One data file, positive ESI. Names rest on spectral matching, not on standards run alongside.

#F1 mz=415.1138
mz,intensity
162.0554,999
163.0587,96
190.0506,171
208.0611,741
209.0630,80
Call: Composition C20H19N2O8+; not identified further. tR 123 s.
Assigned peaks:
- 162.0554: C9H8NO2+
- 190.0506: C10H8NO3+
- 208.0611: C10H10NO4+

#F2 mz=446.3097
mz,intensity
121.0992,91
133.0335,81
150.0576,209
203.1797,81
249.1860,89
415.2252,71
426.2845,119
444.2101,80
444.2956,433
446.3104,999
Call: No annotation. tR 249 s.

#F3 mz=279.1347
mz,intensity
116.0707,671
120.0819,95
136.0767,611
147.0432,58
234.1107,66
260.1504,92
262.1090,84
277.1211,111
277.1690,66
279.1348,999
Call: Tentative: tyrosyl-proline (C14H18N2O4, [M+H]+), NC(Cc1ccc(O)cc1)C(=O)N1CCCC1C(=O)O, or a close isomer. tR 105 s.
Assigned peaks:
- 116.0707: C5H10NO2+
- 120.0819: C8H10N+
- 136.0767: C8H10NO+
- 147.0432: C9H7O2+
- 262.1090: C14H16NO4+
- 279.1348: precursor

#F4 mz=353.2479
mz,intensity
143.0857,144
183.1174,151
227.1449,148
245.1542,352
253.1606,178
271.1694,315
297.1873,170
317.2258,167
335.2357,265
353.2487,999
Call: Composition C24H33O2+; not identified further. Class: Steroids and steroid derivatives. tR 306 s.
Assigned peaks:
- 143.0857: C11H11+
- 183.1174: C14H15+
- 227.1449: C16H19O+
- 245.1542: C16H21O2+
- 253.1606: C18H21O+
- 271.1694: C18H23O2+
- 297.1873: C20H25O2+
- 317.2258: C24H29+
- 335.2357: C24H31O+
- 353.2487: precursor

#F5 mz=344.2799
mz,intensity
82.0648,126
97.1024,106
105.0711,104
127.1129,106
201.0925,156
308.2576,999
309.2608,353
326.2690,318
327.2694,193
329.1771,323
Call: Composition C19H38NO4+; not identified further. tR 250 s.
Assigned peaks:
- 82.0648: C5H8N+
- 97.1024: C7H13+
- 105.0711: C8H9+
- 127.1129: C8H15O+
- 308.2576: C19H34NO2+
- 326.2690: C19H36NO3+

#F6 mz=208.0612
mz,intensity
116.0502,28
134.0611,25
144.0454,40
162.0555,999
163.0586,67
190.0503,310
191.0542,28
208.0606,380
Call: Composition C10H10NO4+; not identified further. tR 119 s.
Assigned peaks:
- 162.0555: C9H8NO2+
- 190.0503: C10H8NO3+
- 208.0606: precursor

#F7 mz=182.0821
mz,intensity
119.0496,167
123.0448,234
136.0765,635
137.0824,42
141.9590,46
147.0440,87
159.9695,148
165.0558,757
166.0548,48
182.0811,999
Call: C9H11NO3, [M+H]+: Tyrosine or an isomer (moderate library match). NC(Cc1ccc(O)cc1)C(=O)O. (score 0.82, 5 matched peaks). tR 24 s.
Assigned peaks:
- 119.0496: C8H7O+
- 123.0448: C7H7O2+
- 136.0765: C8H10NO+
- 147.0440: C9H7O2+
- 165.0558: C9H9O3+
- 182.0811: precursor

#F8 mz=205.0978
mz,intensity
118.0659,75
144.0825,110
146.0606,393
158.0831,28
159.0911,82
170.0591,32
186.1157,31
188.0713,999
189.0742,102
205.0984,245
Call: C11H12N2O2, seen as [M+H]+. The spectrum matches Tryptophan, NC(Cc1c[nH]c2ccccc12)C(=O)O (MSI level 2). Could also be O=C(O)CNCc1c[nH]c2ccccc12. Compound class: Organoheterocyclic compounds > Indoles and derivatives. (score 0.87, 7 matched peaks). tR 103 s.
Assigned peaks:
- 118.0659: C8H8N+
- 146.0606: C9H8NO+
- 159.0911: C10H11N2+
- 170.0591: C11H8NO+
- 188.0713: C11H10NO2+
- 205.0984: precursor

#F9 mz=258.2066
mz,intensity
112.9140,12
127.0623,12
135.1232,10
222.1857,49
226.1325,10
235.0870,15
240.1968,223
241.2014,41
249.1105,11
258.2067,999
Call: C14H28NO3+; most likely C14H27NO3 as [M+H]+. No structure assigned. tR 151 s.
Assigned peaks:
- 222.1857: C14H24NO+
- 240.1968: C14H26NO2+
- 258.2067: precursor

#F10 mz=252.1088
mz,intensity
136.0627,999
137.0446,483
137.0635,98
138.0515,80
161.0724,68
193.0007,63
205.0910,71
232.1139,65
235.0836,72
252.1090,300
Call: C10H14N5O3+; most likely C10H13N5O3 as [M+H]+. No structure assigned. Class: Imidazopyrimidines. tR 31 s.
Chance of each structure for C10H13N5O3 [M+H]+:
- cordycepin, Nc1ncnc2c1ncn2C1OC(CO)CC1O: 0.11
- Deoxyadenosine, Nc1ncnc2c1ncn2C1CC(O)C(CO)O1: 0.05
- Oxetanocin A, Nc1ncnc2c1ncn2C1OC(CO)C1CO: 0.04
- none of these: 0.80
Assigned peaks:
- 136.0627: C5H6N5+
- 161.0724: C9H9N2O+
- 235.0836: C10H11N4O3+
- 252.1090: precursor

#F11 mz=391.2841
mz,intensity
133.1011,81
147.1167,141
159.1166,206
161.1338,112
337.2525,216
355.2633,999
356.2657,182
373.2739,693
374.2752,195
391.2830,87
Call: Composition C24H39O4+; not identified further. Class: Steroids and steroid derivatives. tR 303 s.
Assigned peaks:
- 133.1011: C10H13+
- 147.1167: C11H15+
- 159.1166: C12H15+
- 161.1338: C12H17+
- 337.2525: C24H33O+
- 355.2633: C24H35O2+
- 373.2739: C24H37O3+
- 391.2830: precursor

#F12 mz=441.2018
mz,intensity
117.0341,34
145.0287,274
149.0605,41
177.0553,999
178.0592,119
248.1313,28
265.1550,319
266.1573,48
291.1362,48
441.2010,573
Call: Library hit: Diferuloyl putrescine; C24H28N2O6; [M+H]+; COc1cc(C=CC(=O)NCCCCNC(=O)C=Cc2ccc(O)c(OC)c2)ccc1O. tR 233 s.
Assigned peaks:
- 117.0341: C8H5O+
- 145.0287: C9H5O2+
- 149.0605: C9H9O2+ (piece *C=Cc1ccc(O)c(OC)c1)
- 177.0553: C10H9O3+ feruloyl acylium
- 265.1550: C14H21N2O3+ (piece *NCCCCNC(=O)C=Cc1ccc(O)c(OC)c1)
- 441.2010: precursor

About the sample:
Organism or sample type: Mus musculus
Mass spectrometer: maXis
Preparation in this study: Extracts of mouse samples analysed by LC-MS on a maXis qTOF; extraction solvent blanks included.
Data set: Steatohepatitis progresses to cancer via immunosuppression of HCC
Tags: HCC, NAFLD, NASH
Repository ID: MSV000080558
